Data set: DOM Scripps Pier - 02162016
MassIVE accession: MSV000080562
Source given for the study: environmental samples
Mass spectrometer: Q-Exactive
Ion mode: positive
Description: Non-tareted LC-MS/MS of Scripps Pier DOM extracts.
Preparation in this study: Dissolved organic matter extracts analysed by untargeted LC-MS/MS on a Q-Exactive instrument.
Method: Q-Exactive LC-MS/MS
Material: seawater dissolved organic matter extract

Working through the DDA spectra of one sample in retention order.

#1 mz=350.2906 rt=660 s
peak_mz=85.1014; RelativeIntensity=9; assignment=C6H13+
peak_mz=87.0443; RelativeIntensity=7; assignment=C4H7O2+
peak_mz=89.0599; RelativeIntensity=15
peak_mz=103.0755; RelativeIntensity=5; assignment=C5H11O2+
peak_mz=107.0704; RelativeIntensity=4; assignment=C4H11O3+
peak_mz=117.0548; RelativeIntensity=100; assignment=C5H9O3+
peak_mz=119.0704; RelativeIntensity=6; assignment=C5H11O3+
peak_mz=133.0861; RelativeIntensity=3
peak_mz=151.0968; RelativeIntensity=15; assignment=C6H15O4+
peak_mz=179.0917; RelativeIntensity=24; assignment=C7H15O5+
peak_mz=333.2636; RelativeIntensity=4
Call: Likely formula C18H36O5 ([M+NH4]+, ion C18H40NO5+). Likely class: Carboxylic acids and derivatives.
Ranked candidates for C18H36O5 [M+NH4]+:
- CCCCCCCCCCCOCCOCCOCC(=O)OC (in silico) (0.08)
- CCCCCCCCCCCOCCOCCOCCOC=O (in silico) (0.04)
- none of these (0.88)

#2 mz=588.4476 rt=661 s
peak_mz=87.0443; RelativeIntensity=100; assignment=C4H7O2+
peak_mz=89.0599; RelativeIntensity=54
peak_mz=101.0600; RelativeIntensity=22; assignment=C5H9O2+
peak_mz=121.0650; RelativeIntensity=37; assignment=C8H9O+
peak_mz=133.0861; RelativeIntensity=88
peak_mz=147.0806; RelativeIntensity=21; assignment=C10H11O+
peak_mz=161.0965; RelativeIntensity=52; assignment=C11H13O+
peak_mz=163.1121; RelativeIntensity=33; assignment=C11H15O+
peak_mz=181.1225; RelativeIntensity=83; assignment=C11H17O2+
peak_mz=233.1904; RelativeIntensity=92; assignment=C16H25O+
peak_mz=249.1486; RelativeIntensity=81; assignment=C15H21O3+
peak_mz=267.1592; RelativeIntensity=33; assignment=C15H23O4+
peak_mz=277.2166; RelativeIntensity=44; assignment=C18H29O2+
peak_mz=321.2430; RelativeIntensity=20; assignment=C20H33O3+
Call: Likely formula C32H58O8 ([M+NH4]+, ion C32H62NO8+).
Ranked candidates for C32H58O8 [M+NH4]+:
- CCCCOCCOCCOCCOCCOCCOCCOCCOc1ccc(C(C)(C)CC(C)(C)C)cc1 (in silico) (0.06)
- CCCCCCCCc1ccc(OCCOCCOCCOCCOCCOCCOCCOCCCC)cc1 (0.04)
- CCCCCCCCCCCCc1ccc(OCCOCCOCCOCCOCCOCCOCCO)cc1 (0.04)
- none of these (0.86)

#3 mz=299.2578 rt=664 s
peak_mz=81.0702; RelativeIntensity=81; assignment=C6H9+
peak_mz=83.0858; RelativeIntensity=77; assignment=C6H11+
peak_mz=95.0857; RelativeIntensity=100; assignment=C7H11+
peak_mz=97.1013; RelativeIntensity=65; assignment=C7H13+
peak_mz=109.1014; RelativeIntensity=81; assignment=C8H13+
peak_mz=111.1170; RelativeIntensity=35; assignment=C8H15+
peak_mz=123.1169; RelativeIntensity=41; assignment=C9H15+
peak_mz=135.1169; RelativeIntensity=26; assignment=C10H15+
peak_mz=137.1328; RelativeIntensity=27; assignment=C10H17+
peak_mz=221.2274; RelativeIntensity=24; assignment=C16H29+ (loss of C2H6O3)
peak_mz=231.2108; RelativeIntensity=26; assignment=C17H27+ (loss of CH8O3)
peak_mz=249.2212; RelativeIntensity=41; assignment=C17H29O+ (loss of CH6O2)
peak_mz=267.2312; RelativeIntensity=27
peak_mz=285.2423; RelativeIntensity=98; assignment=C17H33O3+ (loss of CH2)
Call: Likely formula C18H34O3 ([M+H]+, ion C18H35O3+).
Ranked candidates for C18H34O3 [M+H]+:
- methyl 16-oxoheptadecanoate, COC(=O)CCCCCCCCCCCCCCC(C)=O (0.15)
- methyl 11-oxoheptadecanoate, CCCCCCC(=O)CCCCCCCCCC(=O)OC (0.11)
- methyl 12-oxoheptadecanoate, CCCCCC(=O)CCCCCCCCCCC(=O)OC (0.03)
- none of these (0.71)

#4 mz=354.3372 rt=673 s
peak_mz=81.0702; RelativeIntensity=63; assignment=C6H9+
peak_mz=83.0858; RelativeIntensity=86; assignment=C6H11+
peak_mz=85.1014; RelativeIntensity=25; assignment=C6H13+
peak_mz=95.0857; RelativeIntensity=72; assignment=C7H11+
peak_mz=97.1014; RelativeIntensity=100; assignment=C7H13+
peak_mz=109.1014; RelativeIntensity=37; assignment=C8H13+
peak_mz=111.1171; RelativeIntensity=52; assignment=C8H15+
peak_mz=123.1171; RelativeIntensity=26; assignment=C9H15+
peak_mz=125.1326; RelativeIntensity=18; assignment=C9H17+
peak_mz=301.2889; RelativeIntensity=18
peak_mz=309.3148; RelativeIntensity=18
peak_mz=319.2999; RelativeIntensity=43; assignment=C22H39O+ (loss of H2O + NH3)
peak_mz=337.3109; RelativeIntensity=20; assignment=C22H41O2+ (loss of NH3)
peak_mz=354.3378; RelativeIntensity=49; assignment=C22H44NO2+ (precursor)
Call: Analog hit: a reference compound | NCCCCCCCCCCCCCCCC(=O)C1CCCCC1 | [M+H]+ | delta +15.9949 | +O. Likely C22H43NO2, observed as [M+H]+. The scaffold is a hypothesis.

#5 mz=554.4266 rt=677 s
peak_mz=85.1013; RelativeIntensity=27; assignment=C6H13+
peak_mz=89.0600; RelativeIntensity=100; assignment=C4H9O2+
peak_mz=109.1013; RelativeIntensity=8; assignment=C8H13+
peak_mz=133.0863; RelativeIntensity=61; assignment=C6H13O3+
peak_mz=165.0705; RelativeIntensity=8; assignment=C13H9+
peak_mz=177.1124; RelativeIntensity=21; assignment=C8H17O4+
peak_mz=193.1014; RelativeIntensity=20; assignment=C15H13+
peak_mz=194.1097; RelativeIntensity=38; assignment=C15H14+•
peak_mz=196.9965; RelativeIntensity=84
peak_mz=273.0275; RelativeIntensity=87
peak_mz=327.2018; RelativeIntensity=19; assignment=C14H31O8+
peak_mz=395.1990; RelativeIntensity=20
peak_mz=475.1299; RelativeIntensity=11
peak_mz=554.4305; RelativeIntensity=26; assignment=C28H60NO9+ (precursor)
Call: Likely formula C28H56O9 ([M+NH4]+, ion C28H60NO9+).

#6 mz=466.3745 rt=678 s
peak_mz=83.0857; RelativeIntensity=5; assignment=C6H11+
peak_mz=85.1016; RelativeIntensity=16; assignment=C6H13+
peak_mz=89.0600; RelativeIntensity=100
peak_mz=97.1013; RelativeIntensity=6; assignment=C7H13+
peak_mz=117.0549; RelativeIntensity=5; assignment=C5H9O3+
peak_mz=133.0862; RelativeIntensity=65
peak_mz=149.0236; RelativeIntensity=7
peak_mz=151.0967; RelativeIntensity=5; assignment=C6H15O4+
peak_mz=177.1127; RelativeIntensity=13
peak_mz=195.1232; RelativeIntensity=9; assignment=C8H19O5+
peak_mz=239.1494; RelativeIntensity=50; assignment=C10H23O6+
peak_mz=271.2638; RelativeIntensity=5; assignment=C17H35O2+
peak_mz=421.3535; RelativeIntensity=38; assignment=C23H49O6+ (loss of CH3NO)
peak_mz=466.3754; RelativeIntensity=4; assignment=C24H52NO7+ (precursor)
Call: Likely formula C24H48O7 ([M+NH4]+, ion C24H52NO7+). Likely class: Carboxylic acids and derivatives.

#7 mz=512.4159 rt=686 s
peak_mz=85.1013; RelativeIntensity=16; assignment=C6H13+
peak_mz=89.0599; RelativeIntensity=100; assignment=C4H9O2+
peak_mz=95.0857; RelativeIntensity=6
peak_mz=97.1013; RelativeIntensity=6; assignment=C7H13+
peak_mz=109.1013; RelativeIntensity=6
peak_mz=117.0913; RelativeIntensity=6; assignment=C6H13O2+
peak_mz=133.0861; RelativeIntensity=52; assignment=C6H13O3+
peak_mz=177.1122; RelativeIntensity=19; assignment=C8H17O4+
peak_mz=196.9959; RelativeIntensity=6
peak_mz=257.2473; RelativeIntensity=8; assignment=C16H33O2+
peak_mz=274.0307; RelativeIntensity=7
peak_mz=327.2016; RelativeIntensity=8; assignment=C14H31O8+
peak_mz=335.1407; RelativeIntensity=6
peak_mz=495.3896; RelativeIntensity=22; assignment=C26H55O8+ (loss of NH3)
Call: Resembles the [M+NH4]+ spectrum of Polidocanol (CCCCCCCCCCCCOCCOCCOCCOCCOCCOCCOCCOCCOCCO, m/z 600.4681); the precursor differs by -C4H8O2. Formula C26H54O8, [M+NH4]+. The formula is firmer than the structure.

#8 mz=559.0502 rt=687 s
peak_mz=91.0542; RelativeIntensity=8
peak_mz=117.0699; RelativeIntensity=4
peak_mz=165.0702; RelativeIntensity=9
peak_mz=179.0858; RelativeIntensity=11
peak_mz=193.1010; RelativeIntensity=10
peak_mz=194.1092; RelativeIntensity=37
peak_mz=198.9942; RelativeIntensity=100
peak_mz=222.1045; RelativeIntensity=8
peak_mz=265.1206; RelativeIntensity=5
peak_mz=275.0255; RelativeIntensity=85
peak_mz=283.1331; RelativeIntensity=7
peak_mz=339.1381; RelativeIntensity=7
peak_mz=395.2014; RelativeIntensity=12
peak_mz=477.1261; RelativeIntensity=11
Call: Unassigned.

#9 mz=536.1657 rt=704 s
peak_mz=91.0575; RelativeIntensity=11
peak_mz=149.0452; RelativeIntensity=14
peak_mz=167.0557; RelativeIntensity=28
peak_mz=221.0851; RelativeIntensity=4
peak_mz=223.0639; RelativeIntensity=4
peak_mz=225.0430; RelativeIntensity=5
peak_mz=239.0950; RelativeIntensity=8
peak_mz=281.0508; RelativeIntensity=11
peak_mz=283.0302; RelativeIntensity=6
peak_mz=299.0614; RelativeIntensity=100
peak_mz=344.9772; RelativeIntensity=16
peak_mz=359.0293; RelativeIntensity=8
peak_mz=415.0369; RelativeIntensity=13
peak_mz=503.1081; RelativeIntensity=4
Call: Unassigned.

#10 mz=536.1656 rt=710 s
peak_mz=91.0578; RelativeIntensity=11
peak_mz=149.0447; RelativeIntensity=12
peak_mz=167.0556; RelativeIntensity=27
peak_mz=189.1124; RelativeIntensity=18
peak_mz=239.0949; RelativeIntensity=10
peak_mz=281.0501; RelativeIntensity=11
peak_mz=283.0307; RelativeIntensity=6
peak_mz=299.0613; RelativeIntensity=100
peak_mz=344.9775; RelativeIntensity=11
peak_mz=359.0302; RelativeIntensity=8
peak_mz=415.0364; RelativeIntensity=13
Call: Unknown.

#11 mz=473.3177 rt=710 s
peak_mz=249.0675; RelativeIntensity=28; assignment=C13H14O3P+
peak_mz=305.1296; RelativeIntensity=53; assignment=C17H22O3P+
peak_mz=361.1932; RelativeIntensity=100; assignment=C21H30O3P+
peak_mz=417.2557; RelativeIntensity=35; assignment=C25H38O3P+ (loss of C4H8)
peak_mz=473.3185; RelativeIntensity=9; assignment=C29H46O3P+ (precursor)
Call: Likely formula C29H45O3P ([M+H]+, ion C29H46O3P+). Likely class: Benzene and substituted derivatives.
Ranked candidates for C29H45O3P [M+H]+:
- CC(C)(C)c1ccc(OP(C)(=O)Oc2ccc(C(C)(C)C)cc2C(C)(C)C)c(C(C)(C)C)c1 (0.25)
- bis(2,4-ditert-butylphenyl) methyl phosphite, COP(Oc1ccc(C(C)(C)C)cc1C(C)(C)C)Oc1ccc(C(C)(C)C)cc1C(C)(C)C (0.14)
- Cc1cc(C(C)(C)C)c(OP(O)Oc2ccc(C(C)(C)C)cc2C(C)(C)C)c(C(C)(C)C)c1 (0.11)
- none of these (0.50)

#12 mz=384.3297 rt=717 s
peak_mz=81.0701; RelativeIntensity=73; assignment=C6H9+
peak_mz=83.0857; RelativeIntensity=49; assignment=C6H11+
peak_mz=95.0856; RelativeIntensity=83; assignment=C7H11+
peak_mz=97.1013; RelativeIntensity=43; assignment=C7H13+
peak_mz=109.1013; RelativeIntensity=59; assignment=C8H13+
peak_mz=121.1013; RelativeIntensity=30; assignment=C9H13+
peak_mz=123.1169; RelativeIntensity=31; assignment=C9H15+
peak_mz=133.1013; RelativeIntensity=19; assignment=C10H13+
peak_mz=135.1169; RelativeIntensity=23; assignment=C10H15+
peak_mz=147.1169; RelativeIntensity=17; assignment=C11H15+
peak_mz=301.2886; RelativeIntensity=47; assignment=C22H37+ (loss of CH9NOS)
peak_mz=319.2996; RelativeIntensity=100; assignment=C22H39O+ (loss of CH7NS)
peak_mz=336.3260; RelativeIntensity=59; assignment=C22H42NO+ (loss of CH4S)
peak_mz=384.3302; RelativeIntensity=18; assignment=C23H46NOS+ (precursor)
Call: Likely formula C23H45NOS ([M+H]+, ion C23H46NOS+).
